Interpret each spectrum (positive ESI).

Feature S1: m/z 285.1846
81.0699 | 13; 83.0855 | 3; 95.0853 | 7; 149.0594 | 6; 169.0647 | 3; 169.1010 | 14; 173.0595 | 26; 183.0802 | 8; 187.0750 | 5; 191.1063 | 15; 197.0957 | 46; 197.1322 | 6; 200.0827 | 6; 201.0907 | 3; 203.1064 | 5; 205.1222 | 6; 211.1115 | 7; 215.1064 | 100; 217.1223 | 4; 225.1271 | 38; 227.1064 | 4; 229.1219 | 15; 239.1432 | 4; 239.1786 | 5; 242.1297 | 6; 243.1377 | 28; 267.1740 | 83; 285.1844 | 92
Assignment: Composition C19H25O2+; not identified further. Possibly formed in the source. Confidence 0.99. Retention time: 4.7 min.

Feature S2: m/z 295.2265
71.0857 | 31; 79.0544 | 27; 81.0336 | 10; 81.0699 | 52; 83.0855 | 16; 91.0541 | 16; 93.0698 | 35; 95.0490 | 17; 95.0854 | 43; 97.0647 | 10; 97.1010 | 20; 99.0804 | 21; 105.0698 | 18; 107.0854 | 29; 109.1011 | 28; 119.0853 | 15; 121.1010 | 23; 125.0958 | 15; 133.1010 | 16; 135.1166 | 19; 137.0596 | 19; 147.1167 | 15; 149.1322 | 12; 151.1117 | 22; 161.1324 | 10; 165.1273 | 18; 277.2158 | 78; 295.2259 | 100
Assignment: Composition C18H31O3+; not identified further. Confidence 1.00. Retention time: 4.8 min.

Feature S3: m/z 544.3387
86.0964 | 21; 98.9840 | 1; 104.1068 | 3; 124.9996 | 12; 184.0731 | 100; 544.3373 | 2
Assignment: Lipid: LPC 20:4 (C28H50NO7P, [M+H]+). The chain is known only by its carbons and double bonds. Retention time: 4.8 min.

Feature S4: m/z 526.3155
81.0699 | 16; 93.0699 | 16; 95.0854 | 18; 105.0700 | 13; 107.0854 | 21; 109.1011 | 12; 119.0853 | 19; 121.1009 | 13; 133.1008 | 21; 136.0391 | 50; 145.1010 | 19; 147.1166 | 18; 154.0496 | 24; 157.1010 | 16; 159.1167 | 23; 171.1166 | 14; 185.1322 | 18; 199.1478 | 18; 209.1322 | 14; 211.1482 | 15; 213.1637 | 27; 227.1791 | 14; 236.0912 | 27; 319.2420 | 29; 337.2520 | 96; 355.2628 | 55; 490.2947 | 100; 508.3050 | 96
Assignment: Fragments: 508.3050 C31H42NO5+, 490.2947 C31H40NO4+. Ion formula probably C31H44NO6+. Confidence 0.80. Retention time: 4.8 min.

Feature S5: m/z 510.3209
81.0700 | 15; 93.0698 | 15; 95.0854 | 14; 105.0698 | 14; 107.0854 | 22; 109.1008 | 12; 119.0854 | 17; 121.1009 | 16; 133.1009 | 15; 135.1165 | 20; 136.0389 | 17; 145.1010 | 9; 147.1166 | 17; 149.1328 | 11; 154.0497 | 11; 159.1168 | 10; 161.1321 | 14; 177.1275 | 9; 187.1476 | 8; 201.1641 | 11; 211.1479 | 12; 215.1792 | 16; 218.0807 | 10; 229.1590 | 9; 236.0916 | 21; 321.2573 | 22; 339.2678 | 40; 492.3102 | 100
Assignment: Ion formula probably C31H44NO5+. Confidence 0.80. Retention time: 4.8 min.

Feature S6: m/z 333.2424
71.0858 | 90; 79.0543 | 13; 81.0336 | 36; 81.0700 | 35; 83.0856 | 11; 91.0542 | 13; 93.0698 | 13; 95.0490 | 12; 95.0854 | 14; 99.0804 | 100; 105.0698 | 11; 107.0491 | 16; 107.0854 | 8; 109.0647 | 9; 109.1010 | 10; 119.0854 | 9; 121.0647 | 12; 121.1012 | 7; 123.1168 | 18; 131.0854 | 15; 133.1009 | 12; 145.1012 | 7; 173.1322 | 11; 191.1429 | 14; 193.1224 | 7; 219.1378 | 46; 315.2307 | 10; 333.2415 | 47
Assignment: Peaks explained: 219.1378 C14H19O2+, 99.0804 C6H11O+, 71.0858 C5H11+. Composition C21H33O3+; not identified further. Confidence 0.98. Retention time: 4.8 min.

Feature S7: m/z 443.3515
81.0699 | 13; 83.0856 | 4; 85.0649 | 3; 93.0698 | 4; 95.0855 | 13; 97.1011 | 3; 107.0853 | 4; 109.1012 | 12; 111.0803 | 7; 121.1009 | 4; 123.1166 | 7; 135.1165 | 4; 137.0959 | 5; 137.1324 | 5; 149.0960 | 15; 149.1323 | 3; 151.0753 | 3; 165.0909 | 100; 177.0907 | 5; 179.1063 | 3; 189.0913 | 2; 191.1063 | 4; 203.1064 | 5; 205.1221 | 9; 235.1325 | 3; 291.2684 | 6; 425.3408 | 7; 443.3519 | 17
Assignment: Fragment formulas: 165.0909 C10H13O2+, 149.0960 C10H13O+, 95.0855 C7H11+, 81.0699 C6H9+. Composition C29H47O3+; not identified further. Confidence 1.00. Retention time: 4.8 min.

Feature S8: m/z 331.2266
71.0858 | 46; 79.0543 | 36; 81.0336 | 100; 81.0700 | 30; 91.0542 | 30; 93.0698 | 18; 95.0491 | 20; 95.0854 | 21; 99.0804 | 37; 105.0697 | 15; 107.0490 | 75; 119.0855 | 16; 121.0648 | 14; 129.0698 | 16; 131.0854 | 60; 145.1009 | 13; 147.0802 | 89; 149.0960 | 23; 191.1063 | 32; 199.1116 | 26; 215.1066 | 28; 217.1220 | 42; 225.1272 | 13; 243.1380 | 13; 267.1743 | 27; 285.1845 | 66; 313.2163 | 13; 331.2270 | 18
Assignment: Composition C21H31O3+; not identified further. Confidence 0.98. Retention time: 4.8 min.

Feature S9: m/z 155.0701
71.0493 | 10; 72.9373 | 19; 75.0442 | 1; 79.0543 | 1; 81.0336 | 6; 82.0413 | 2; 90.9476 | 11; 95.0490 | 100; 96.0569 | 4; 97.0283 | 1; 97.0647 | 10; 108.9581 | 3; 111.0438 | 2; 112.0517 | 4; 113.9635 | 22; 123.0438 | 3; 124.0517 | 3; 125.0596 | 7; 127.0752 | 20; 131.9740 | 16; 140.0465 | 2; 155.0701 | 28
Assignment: Peaks explained: 127.0752 C7H11O2+, 123.0438 C7H7O2+, 97.0283 C5H5O2+, 95.0490 C6H7O+. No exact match. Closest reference: 3,4-Dimethoxy-5-hydroxybenzaldehyde, COc1cc(C=O)cc(O)c1OC ([M+H]+ 183.0652), shifted by -27.9949 (-CO). Formula C8H10O3, [M+H]+. The formula is firmer than the structure. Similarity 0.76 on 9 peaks. Retention time: 4.9 min.

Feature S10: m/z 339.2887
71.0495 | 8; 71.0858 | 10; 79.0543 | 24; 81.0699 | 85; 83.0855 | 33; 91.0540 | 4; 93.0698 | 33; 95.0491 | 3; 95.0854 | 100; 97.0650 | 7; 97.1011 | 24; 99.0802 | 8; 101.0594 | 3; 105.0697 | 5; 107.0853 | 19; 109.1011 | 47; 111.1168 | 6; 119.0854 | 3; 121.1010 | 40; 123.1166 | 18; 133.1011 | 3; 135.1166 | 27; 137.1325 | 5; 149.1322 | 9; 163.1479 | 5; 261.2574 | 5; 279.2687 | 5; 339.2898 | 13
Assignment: Peaks explained: 109.1011 C8H13+, 95.0854 C7H11+, 93.0698 C7H9+, 81.0699 C6H9+. Composition C21H39O3+; not identified further. Class: Glycerolipids. Confidence 1.00. Retention time: 4.9 min.

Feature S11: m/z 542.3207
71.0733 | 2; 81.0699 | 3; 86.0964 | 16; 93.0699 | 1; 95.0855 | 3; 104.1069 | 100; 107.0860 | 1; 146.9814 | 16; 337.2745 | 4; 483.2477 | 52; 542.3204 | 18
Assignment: Composition C26H50NNaO7P+; not identified further. Class: Glycerophospholipids. Confidence 0.99. Retention time: 4.9 min.

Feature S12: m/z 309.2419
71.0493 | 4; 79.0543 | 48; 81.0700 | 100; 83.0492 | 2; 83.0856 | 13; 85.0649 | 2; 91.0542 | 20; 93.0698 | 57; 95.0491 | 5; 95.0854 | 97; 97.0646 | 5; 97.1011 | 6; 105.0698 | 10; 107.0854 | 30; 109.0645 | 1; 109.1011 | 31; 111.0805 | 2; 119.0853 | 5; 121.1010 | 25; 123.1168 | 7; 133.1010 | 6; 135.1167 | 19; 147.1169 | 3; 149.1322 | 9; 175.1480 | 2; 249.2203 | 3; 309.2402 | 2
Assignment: Main product ions: 95.0854 C7H11+, 93.0698 C7H9+, 81.0700 C6H9+. Composition C19H33O3+; not identified further. Confidence 1.00. Retention time: 4.9 min.

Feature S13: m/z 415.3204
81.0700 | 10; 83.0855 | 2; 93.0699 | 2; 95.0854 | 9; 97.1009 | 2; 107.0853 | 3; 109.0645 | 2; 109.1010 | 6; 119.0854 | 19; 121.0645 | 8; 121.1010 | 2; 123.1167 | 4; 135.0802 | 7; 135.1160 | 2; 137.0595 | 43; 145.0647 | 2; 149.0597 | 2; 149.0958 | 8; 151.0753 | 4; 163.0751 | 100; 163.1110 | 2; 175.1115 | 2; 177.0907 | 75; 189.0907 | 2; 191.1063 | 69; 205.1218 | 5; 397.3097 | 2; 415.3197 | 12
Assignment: Composition C27H43O3+; not identified further. Confidence 1.00. Retention time: 5.0 min.

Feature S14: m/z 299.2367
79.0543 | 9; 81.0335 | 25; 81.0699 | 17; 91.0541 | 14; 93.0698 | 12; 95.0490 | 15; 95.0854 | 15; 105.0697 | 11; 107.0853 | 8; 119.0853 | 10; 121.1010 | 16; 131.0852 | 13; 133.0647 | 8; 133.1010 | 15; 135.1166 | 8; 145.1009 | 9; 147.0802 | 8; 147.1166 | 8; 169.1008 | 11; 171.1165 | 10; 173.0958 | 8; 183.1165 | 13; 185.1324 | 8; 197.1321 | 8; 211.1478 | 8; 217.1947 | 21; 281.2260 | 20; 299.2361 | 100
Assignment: Composition C21H31O+; not identified further. Confidence 0.99. Retention time: 5.0 min.

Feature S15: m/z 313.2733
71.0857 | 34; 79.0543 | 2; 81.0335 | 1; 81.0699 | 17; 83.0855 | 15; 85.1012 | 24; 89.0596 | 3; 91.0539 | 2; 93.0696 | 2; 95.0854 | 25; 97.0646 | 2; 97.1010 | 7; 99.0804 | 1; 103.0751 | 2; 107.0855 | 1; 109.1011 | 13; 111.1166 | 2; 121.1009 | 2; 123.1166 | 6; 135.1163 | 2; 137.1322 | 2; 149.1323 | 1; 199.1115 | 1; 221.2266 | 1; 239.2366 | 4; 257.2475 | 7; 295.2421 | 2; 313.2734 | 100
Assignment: Fragments: 95.0854 C7H11+, 85.1012 C6H13+, 81.0699 C6H9+, 71.0857 C5H11+. Composition C19H37O3+; not identified further. Class: Glycerolipids. Possibly formed in the source. Confidence 1.00. Retention time: 5.0 min.

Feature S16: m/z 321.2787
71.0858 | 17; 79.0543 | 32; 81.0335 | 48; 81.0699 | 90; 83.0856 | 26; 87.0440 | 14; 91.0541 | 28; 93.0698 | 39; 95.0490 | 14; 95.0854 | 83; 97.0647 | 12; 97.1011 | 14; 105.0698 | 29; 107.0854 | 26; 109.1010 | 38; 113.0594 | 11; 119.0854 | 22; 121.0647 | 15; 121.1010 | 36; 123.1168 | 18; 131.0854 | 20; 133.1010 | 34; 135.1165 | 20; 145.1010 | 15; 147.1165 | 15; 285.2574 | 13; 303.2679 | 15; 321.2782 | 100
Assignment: Composition C21H37O2+; not identified further. Confidence 1.00. Retention time: 5.0 min.

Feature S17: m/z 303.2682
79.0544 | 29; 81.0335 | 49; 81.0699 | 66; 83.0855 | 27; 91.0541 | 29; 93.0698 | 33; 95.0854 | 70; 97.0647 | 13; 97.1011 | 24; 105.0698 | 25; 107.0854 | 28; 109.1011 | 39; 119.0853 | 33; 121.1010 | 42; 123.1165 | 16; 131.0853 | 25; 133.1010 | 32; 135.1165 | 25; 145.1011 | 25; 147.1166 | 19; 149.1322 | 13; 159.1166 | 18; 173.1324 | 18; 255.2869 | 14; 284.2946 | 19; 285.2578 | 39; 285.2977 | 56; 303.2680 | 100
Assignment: Assigned ions: 109.1011 C8H13+, 95.0854 C7H11+, 81.0699 C6H9+, 81.0335 C5H5O+. Composition C21H35O+; not identified further. Possibly formed in the source. Confidence 1.00. Retention time: 5.0 min.

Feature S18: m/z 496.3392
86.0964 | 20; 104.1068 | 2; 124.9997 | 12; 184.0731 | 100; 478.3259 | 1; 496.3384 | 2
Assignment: Assigned ions: 184.0731 C5H15NO4P+, 124.9997 C2H6O4P+, 86.0964 C5H12N+. Composition C24H51NO7P+; not identified further. Class: Glycerophospholipids. Confidence 1.00. Retention time: 5.1 min.

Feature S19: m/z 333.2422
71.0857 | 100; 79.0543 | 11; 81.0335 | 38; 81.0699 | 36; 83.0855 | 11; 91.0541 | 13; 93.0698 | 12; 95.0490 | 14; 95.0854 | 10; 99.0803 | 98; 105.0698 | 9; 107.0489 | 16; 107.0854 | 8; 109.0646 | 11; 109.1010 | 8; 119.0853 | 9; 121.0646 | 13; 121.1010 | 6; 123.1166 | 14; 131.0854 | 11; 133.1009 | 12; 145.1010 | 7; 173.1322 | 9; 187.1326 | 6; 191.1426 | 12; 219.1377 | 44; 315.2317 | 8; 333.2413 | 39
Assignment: Peaks explained: 219.1377 C14H19O2+, 107.0489 C7H7O+, 99.0803 C6H11O+, 81.0699 C6H9+, 81.0335 C5H5O+, 71.0857 C5H11+. Composition C21H33O3+; not identified further. Confidence 0.98. Retention time: 5.1 min.

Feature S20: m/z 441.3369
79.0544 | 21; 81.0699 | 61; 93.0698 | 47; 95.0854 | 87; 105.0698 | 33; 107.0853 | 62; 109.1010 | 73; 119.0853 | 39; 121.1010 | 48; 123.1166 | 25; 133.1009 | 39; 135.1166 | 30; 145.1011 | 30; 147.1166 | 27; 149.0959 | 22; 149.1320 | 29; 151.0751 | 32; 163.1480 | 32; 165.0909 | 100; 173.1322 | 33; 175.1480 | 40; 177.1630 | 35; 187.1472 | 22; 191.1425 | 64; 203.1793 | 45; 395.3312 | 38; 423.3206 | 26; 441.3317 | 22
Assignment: Peaks explained: 109.1010 C8H13+, 95.0854 C7H11+. Level 3: related to the [M+H-2H2O]+ ion of Obeticholic acid, CCC1C(O)C2C3CCC(C(C)CCC(=O)O)C3(C)CCC2C2(C)CCC(O)CC12, with +C3H4O (+56.0262 Da). That gives C29H45O3+. Treat the relationship as a lead only. Retention time: 5.1 min.

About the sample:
Organisms in the study include: Homo sapiens, Solanum lycopersicum
MS platform: Q Exactive
Preparation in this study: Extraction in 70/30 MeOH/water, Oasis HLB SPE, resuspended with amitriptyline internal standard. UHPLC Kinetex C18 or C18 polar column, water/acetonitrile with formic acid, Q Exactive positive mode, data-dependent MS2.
Run details: method: C18-RTshift chromatography, positive mode, Q Exactive; material: mixture of extracts; group: mixture percent fecal 1_fecal 2_tomato_serum: 75_0_0_25; extract: 70/30 methanol/water, SPE
Study: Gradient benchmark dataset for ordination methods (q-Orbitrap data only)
